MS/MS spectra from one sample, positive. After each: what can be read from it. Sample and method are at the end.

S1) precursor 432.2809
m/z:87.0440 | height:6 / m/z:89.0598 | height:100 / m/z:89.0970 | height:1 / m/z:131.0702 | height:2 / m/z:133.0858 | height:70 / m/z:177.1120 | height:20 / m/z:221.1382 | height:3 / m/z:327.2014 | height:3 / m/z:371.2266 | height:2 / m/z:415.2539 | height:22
[M+NH4]+ of C18H38O10: Nonaethylene glycol, OCCOCCOCCOCCOCCOCCOCCOCCOCCO, or an isomer much like it. Likely class: Organooxygen compounds. Confidence 0.94. Eluted at 2.9 min.
Possible structures for C18H38O10 [M+NH4]+ (probability): Nonaethylene glycol, OCCOCCOCCOCCOCCOCCOCCOCCOCCO: 0.44; something else: 0.56
Assigned peaks: 87.0440 C4H7O2+; 89.0598 C4H9O2+; 133.0858 C6H13O3+; 177.1120 C8H17O4+; 415.2539 C18H39O10+ (loss of NH3)

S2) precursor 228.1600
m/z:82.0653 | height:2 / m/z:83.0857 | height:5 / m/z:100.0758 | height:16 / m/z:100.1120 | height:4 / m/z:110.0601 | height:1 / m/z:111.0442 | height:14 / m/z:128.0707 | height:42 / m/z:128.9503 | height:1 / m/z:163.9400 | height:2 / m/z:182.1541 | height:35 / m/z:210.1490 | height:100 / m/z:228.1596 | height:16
C12H22NO3+; most likely C12H21NO3 as [M+H]+. No structure assigned. Likely class: Fatty Acyls. Confidence 0.98. Eluted at 3.9 min.
Possible structures for C12H21NO3 [M+H]+ (probability): 6-(cyclohexylamino)-6-oxohexanoic acid, O=C(O)CCCCC(=O)NC1CCCCC1: 0.24; something else: 0.76
Assigned peaks: 83.0857 C6H11+ (loss of C6H11NO3); 100.0758 C5H10NO+ (loss of C7H12O2); 111.0442 C6H7O2+ (loss of C6H15NO); 128.0707 C6H10NO2+ (loss of C6H12O); 182.1541 C11H20NO+ (loss of CH2O2); 210.1490 C12H20NO2+ (loss of H2O); 228.1596 precursor

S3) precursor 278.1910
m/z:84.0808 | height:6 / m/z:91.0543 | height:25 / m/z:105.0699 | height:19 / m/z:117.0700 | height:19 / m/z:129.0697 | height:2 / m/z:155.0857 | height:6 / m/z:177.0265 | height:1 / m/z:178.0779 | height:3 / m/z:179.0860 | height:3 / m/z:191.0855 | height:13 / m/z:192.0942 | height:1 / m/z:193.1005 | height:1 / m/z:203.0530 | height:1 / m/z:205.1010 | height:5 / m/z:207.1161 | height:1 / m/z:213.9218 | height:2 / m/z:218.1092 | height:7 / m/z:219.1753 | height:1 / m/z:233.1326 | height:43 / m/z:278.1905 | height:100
Amitriptyline, C20H23N, [M+H]+, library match (level 2). SMILES CN(C)CCC=C1c2ccccc2CCc2ccccc21. Compound class: Benzenoids > Dibenzocycloheptenes. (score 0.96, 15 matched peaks). Eluted at 4.8 min.
Assigned peaks: 84.0808 C5H10N+ (loss of C15H14); 91.0543 C7H7+ benzyl/tropylium; 105.0699 C8H9+ (loss of C12H15N); 117.0700 C9H9+ (loss of C11H15N); 129.0697 C10H9+ (loss of C10H15N); 155.0857 C12H11+ (loss of C8H13N); 179.0860 C14H11+ (loss of C6H13N); 191.0855 C15H11+ (loss of C5H13N); 193.1005 C15H13+ (loss of C5H11N); 205.1010 C16H13+ (loss of C4H11N); 207.1161 C16H15+ (loss of C4H9N); 218.1092 C17H14+•; 233.1326 C18H17+ (loss of C2H7N); 278.1905 precursor

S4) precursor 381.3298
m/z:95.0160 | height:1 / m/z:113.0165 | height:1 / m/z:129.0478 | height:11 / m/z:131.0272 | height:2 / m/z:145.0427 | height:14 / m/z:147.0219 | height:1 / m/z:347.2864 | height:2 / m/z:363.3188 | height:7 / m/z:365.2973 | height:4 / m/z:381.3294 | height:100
No annotation. Eluted at 5.6 min.

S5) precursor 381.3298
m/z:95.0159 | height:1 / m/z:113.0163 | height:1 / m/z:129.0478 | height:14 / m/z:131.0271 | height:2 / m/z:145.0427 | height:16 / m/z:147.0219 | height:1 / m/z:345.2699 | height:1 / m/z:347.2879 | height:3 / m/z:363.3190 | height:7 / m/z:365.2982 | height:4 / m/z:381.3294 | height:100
Unknown. Eluted at 5.7 min.

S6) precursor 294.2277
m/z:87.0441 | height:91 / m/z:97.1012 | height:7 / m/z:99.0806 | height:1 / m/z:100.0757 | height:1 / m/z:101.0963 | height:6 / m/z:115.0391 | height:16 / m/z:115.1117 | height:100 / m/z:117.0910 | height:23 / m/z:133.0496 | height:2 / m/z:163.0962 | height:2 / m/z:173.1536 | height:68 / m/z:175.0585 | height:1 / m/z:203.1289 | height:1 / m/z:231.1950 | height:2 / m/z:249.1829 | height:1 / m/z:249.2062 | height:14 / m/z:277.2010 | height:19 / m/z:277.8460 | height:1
C14H32NO5+; most likely C14H28O5 as [M+NH4]+. No structure assigned. Confidence 0.98. Eluted at 5.7 min.
Possible structures for C14H28O5 [M+NH4]+ (probability): 2-[2-(2-butoxypropoxy)propoxy]propyl formate, CCCCOC(C)COC(C)COC(C)COC=O: 0.09; CCCCOCC(C)OCC(C)OCC(C)OC=O (in silico): 0.07; CCCCOCCCOCCCOCCCOC=O (in silico): 0.03; 2-[2-(2-butan-2-yloxypropoxy)propoxy]propyl formate, CCC(C)OC(C)COC(C)COC(C)COC=O: 0.03; something else: 0.78
Assigned peaks: 87.0441 C4H7O2+; 97.1012 C7H13+ (loss of C7H19NO5); 101.0963 C6H13O+ (loss of C8H19NO4); 115.0391 C5H7O3+ (loss of C9H25NO2); 115.1117 C7H15O+ (loss of C7H17NO4); 117.0910 C6H13O2+ (loss of C8H19NO3); 173.1536 C10H21O2+ (loss of C4H11NO3); 249.2062 C13H29O4+ (loss of CH3NO); 277.2010 C14H29O5+ (loss of NH3)

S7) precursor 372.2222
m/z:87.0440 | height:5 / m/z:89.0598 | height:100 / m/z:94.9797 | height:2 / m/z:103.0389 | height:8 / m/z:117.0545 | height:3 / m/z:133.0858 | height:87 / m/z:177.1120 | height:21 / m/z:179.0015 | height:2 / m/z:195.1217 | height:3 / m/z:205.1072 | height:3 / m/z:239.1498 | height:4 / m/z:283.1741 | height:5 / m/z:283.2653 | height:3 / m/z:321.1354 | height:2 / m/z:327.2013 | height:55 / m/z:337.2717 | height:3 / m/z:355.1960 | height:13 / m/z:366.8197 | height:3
C15H34NO9+; most likely C15H30O9 as [M+NH4]+. No structure assigned. Likely class: Carboxylic acids and derivatives. Confidence 0.95. Eluted at 6.1 min.
Possible structures for C15H30O9 [M+NH4]+ (probability): O=C(O)CCOCCOCCOCCOCCOCCOCCO: 0.25; COC(=O)COCCOCCOCCOCCOCCOCCO: 0.09; something else: 0.66
Assigned peaks: 87.0440 C4H7O2+; 89.0598 C4H9O2+; 103.0389 C4H7O3+; 133.0858 C6H13O3+; 177.1120 C8H17O4+ (loss of C7H17NO5); 283.1741 C12H27O7+ (loss of C3H7NO2); 327.2013 C14H31O8+ (loss of CH3NO); 355.1960 C15H31O9+ (loss of NH3)

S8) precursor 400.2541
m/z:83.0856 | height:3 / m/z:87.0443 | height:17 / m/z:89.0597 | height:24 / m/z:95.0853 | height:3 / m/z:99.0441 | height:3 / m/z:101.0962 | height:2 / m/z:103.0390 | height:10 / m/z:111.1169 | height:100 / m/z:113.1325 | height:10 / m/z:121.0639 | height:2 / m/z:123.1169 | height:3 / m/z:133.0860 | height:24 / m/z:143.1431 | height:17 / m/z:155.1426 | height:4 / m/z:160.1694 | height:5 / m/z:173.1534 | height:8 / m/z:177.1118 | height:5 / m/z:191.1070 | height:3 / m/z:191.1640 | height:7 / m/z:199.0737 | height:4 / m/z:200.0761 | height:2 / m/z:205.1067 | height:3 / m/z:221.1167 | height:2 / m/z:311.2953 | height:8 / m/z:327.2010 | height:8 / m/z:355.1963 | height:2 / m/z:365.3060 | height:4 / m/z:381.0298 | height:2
Ion formula C17H38NO9+; adduct and structure open. Another ion of the same compound would help confirm this. Confidence 0.94. Eluted at 6.1 min.
Assigned peaks: 87.0443 C4H7O2+; 89.0597 C4H9O2+; 103.0390 C4H7O3+; 111.1169 C8H15+; 113.1325 C8H17+; 133.0860 C6H13O3+; 143.1431 C9H19O+; 155.1426 C10H19O+; 160.1694 C9H22NO+; 173.1534 C10H21O2+; 177.1118 C8H17O4+; 191.1640 C10H23O3+; 327.2010 C14H31O8+ (loss of C3H7NO)

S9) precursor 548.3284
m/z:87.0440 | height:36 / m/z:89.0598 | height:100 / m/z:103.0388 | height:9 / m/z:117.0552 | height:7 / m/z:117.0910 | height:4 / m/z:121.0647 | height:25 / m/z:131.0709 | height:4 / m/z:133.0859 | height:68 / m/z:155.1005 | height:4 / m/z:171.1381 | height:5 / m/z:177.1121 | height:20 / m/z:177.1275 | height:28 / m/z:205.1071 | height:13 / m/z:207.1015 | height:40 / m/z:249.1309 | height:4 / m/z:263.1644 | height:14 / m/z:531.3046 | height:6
C23H50NO13+; most likely C23H46O13 as [M+NH4]+. No structure assigned. Likely class: Carboxylic acids and derivatives. Confidence 0.93. Eluted at 6.1 min.
Possible structures for C23H46O13 [M+NH4]+ (probability): O=C(O)CCOCCOCCOCCOCCOCCOCCOCCOCCOCCOCCO: 0.20; COC(=O)COCCOCCOCCOCCOCCOCCOCCOCCOCCOCCO: 0.12; O=COCCOCCOCCOCCOCCOCCOCCOCCOCCOCCOCCO (in silico): 0.11; something else: 0.57
Assigned peaks: 87.0440 C4H7O2+; 89.0598 C4H9O2+; 103.0388 C4H7O3+; 117.0552 C5H9O3+; 117.0910 C6H13O2+; 121.0647 C8H9O+; 133.0859 C6H13O3+; 171.1381 C10H19O2+; 177.1121 C8H17O4+; 177.1275 C12H17O+; 205.1071 C9H17O5+; 207.1015 C12H15O3+; 263.1644 C16H23O3+

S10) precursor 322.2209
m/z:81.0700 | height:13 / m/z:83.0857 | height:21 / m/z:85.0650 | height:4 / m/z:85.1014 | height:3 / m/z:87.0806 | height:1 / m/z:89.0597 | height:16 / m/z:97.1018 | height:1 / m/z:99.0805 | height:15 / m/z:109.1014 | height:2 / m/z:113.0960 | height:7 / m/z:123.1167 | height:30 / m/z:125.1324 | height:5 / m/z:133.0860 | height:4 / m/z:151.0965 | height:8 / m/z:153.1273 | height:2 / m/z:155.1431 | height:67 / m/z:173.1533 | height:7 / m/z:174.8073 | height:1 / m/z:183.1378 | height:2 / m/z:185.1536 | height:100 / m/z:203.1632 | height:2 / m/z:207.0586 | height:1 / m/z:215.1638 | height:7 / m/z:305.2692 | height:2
C15H32NO6+; most likely C15H28O6 as [M+NH4]+. No structure assigned. Confidence 0.98. Eluted at 6.1 min.
Possible structures for C15H28O6 [M+NH4]+ (probability): 9-(acetyloxymethoxy)nonoxymethyl acetate, CC(=O)OCOCCCCCCCCCOCOC(C)=O: 0.16; something else: 0.84
Assigned peaks: 81.0700 C6H9+; 83.0857 C6H11+; 89.0597 C4H9O2+; 99.0805 C6H11O+; 113.0960 C7H13O+; 123.1167 C9H15+ (loss of C6H17NO6); 125.1324 C9H17+ (loss of C6H15NO6); 151.0965 C6H15O4+ (loss of C9H17NO2); 155.1431 C10H19O+ (loss of C5H13NO5); 173.1533 C10H21O2+ (loss of C5H11NO4); 185.1536 C11H21O2+ (loss of C4H11NO4); 215.1638 C12H23O3+ (loss of C3H9NO3)

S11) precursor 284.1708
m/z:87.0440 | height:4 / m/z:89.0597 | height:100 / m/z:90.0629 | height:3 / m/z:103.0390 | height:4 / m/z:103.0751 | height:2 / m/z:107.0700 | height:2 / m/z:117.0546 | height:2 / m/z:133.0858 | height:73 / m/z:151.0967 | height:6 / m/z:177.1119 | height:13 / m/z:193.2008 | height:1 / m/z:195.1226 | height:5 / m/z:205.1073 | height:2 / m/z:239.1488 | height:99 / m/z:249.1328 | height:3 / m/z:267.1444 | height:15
C11H26NO7+; most likely C11H22O7 as [M+NH4]+. No structure assigned. Confidence 0.99. Eluted at 6.2 min.
Possible structures for C11H22O7 [M+NH4]+ (probability): O=COCCOCCOCCOCCOCCO (in silico): 0.21; something else: 0.79
Assigned peaks: 87.0440 C4H7O2+ (loss of C7H19NO5); 89.0597 C4H9O2+ (loss of C7H17NO5); 103.0390 C4H7O3+ (loss of C7H19NO4); 133.0858 C6H13O3+ (loss of C5H13NO4); 151.0967 C6H15O4+ (loss of C5H11NO3); 177.1119 C8H17O4+ (loss of C3H9NO3); 195.1226 C8H19O5+ (loss of C3H7NO2); 239.1488 C10H23O6+ (loss of CH3NO); 267.1444 C11H23O7+ (loss of NH3)

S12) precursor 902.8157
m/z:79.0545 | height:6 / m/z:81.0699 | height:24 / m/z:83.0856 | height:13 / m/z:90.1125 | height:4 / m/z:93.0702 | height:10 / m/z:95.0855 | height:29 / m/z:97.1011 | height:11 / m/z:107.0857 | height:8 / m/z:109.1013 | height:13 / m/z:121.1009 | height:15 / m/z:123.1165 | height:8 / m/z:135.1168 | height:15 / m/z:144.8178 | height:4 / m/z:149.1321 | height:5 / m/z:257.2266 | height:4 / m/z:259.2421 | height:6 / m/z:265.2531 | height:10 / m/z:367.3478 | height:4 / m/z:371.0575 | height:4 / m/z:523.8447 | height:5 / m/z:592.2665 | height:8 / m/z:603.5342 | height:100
Lipid: TG 54:3 (C57H104O6, [M+NH4]+). Eluted at 6.7 min.
Assigned peaks: 79.0545 C6H7+; 81.0699 C6H9+; 83.0856 C6H11+; 93.0702 C7H9+; 95.0855 C7H11+; 97.1011 C7H13+; 107.0857 C8H11+; 109.1013 C8H13+; 121.1009 C9H13+; 123.1165 C9H15+; 135.1168 C10H15+; 149.1321 C11H17+; 257.2266 C19H29+; 259.2421 C19H31+; 265.2531 C18H33O+; 603.5342 C39H71O4+

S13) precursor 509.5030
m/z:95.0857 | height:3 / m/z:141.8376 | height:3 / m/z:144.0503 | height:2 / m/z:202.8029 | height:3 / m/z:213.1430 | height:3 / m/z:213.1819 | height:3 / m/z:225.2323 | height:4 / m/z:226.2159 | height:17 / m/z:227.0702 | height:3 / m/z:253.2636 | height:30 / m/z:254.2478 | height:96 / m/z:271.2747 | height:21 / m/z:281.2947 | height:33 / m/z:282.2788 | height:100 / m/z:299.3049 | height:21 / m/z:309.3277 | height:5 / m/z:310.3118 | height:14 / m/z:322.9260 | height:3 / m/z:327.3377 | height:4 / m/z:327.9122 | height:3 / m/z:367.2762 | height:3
C32H65N2O2+; most likely C32H64N2O2 as [M+H]+. No structure assigned. Likely class: Fatty Acyls. Confidence 0.93. Eluted at 6.8 min.
Possible structures for C32H64N2O2 [M+H]+ (probability): N-[2-(tetradecanoylamino)ethyl]hexadecanamide, CCCCCCCCCCCCCCCC(=O)NCCNC(=O)CCCCCCCCCCCCC: 0.50; something else: 0.50
Assigned peaks: 225.2323 C14H29N2+; 226.2159 C14H28NO+; 253.2636 C16H33N2+; 254.2478 C16H32NO+; 271.2747 C16H35N2O+; 281.2947 C18H37N2+; 282.2788 C18H36NO+; 299.3049 C18H39N2O+; 327.3377 C20H43N2O+ (loss of C12H22O)

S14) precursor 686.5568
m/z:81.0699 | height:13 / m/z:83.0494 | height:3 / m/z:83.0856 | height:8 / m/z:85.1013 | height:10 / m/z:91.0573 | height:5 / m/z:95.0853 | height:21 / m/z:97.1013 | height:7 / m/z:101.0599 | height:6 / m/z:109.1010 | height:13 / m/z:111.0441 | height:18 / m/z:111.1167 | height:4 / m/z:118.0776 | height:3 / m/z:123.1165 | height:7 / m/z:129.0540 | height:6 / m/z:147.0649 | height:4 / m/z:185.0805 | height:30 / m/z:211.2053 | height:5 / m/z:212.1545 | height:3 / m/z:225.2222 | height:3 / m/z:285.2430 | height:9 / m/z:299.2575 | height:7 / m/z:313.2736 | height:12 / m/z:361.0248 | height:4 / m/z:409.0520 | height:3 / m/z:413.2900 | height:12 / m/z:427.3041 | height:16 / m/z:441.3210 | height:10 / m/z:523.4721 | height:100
Ion formula probably C39H76NO8+. Eluted at 7.0 min.
Assigned peaks: 81.0699 C6H9+; 83.0856 C6H11+; 85.1013 C6H13+; 95.0853 C7H11+; 97.1013 C7H13+; 101.0599 C5H9O2+; 109.1010 C8H13+; 111.0441 C6H7O2+; 123.1165 C9H15+; 129.0540 C6H9O3+; 185.0805 C9H13O4+; 211.2053 C14H27O+; 285.2430 C17H33O3+; 299.2575 C18H35O3+; 313.2736 C19H37O3+; 413.2900 C23H41O6+; 427.3041 C24H43O6+; 441.3210 C25H45O6+; 523.4721 C33H63O4+ (loss of C6H13NO4)

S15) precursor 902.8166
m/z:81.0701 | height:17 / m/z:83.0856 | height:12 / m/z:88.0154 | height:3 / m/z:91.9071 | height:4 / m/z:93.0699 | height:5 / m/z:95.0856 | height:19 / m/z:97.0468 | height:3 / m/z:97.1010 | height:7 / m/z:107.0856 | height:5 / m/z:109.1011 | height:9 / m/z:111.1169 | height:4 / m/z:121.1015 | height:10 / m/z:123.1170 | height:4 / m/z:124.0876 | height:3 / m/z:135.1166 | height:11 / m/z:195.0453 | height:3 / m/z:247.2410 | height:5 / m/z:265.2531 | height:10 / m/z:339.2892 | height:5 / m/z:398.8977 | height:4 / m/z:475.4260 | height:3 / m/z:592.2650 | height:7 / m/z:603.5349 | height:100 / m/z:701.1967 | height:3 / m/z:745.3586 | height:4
Lipid: TG 54:3 (C57H104O6, [M+NH4]+). Eluted at 7.1 min.
Assigned peaks: 81.0701 C6H9+; 83.0856 C6H11+; 93.0699 C7H9+; 95.0856 C7H11+; 97.1010 C7H13+; 107.0856 C8H11+; 109.1011 C8H13+; 111.1169 C8H15+; 121.1015 C9H13+; 135.1166 C10H15+; 265.2531 C18H33O+; 339.2892 C21H39O3+; 603.5349 C39H71O4+

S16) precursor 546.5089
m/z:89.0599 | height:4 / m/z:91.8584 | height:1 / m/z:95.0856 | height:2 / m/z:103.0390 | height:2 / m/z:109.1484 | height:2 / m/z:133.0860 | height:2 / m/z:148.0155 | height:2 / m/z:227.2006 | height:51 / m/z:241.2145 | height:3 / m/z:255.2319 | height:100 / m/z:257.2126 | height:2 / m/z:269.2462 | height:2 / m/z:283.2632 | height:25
C32H68NO5+; most likely C32H64O5 as [M+NH4]+. No structure assigned. Likely class: Fatty Acyls. Confidence 0.89. Eluted at 7.5 min.
Possible structures for C32H64O5 [M+NH4]+ (probability): 2-[2-(2-tetradecoxyethoxy)ethoxy]ethyl dodecanoate, CCCCCCCCCCCCCCOCCOCCOCCOC(=O)CCCCCCCCCCC: 0.11; CCCCCCCCCCCCCC(=O)OCCOCCOCCOCCCCCCCCCCCC (in silico): 0.08; CCCCCCCCCCCCCCCCCCCCCCCCCC(=O)OCCOCCOCCO (in silico): 0.04; something else: 0.77
Assigned peaks: 227.2006 C14H27O2+; 255.2319 C16H31O2+; 283.2632 C18H35O2+

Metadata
Acquired on: Q Exactive
Method: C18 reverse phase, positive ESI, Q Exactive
Run type: blank
Data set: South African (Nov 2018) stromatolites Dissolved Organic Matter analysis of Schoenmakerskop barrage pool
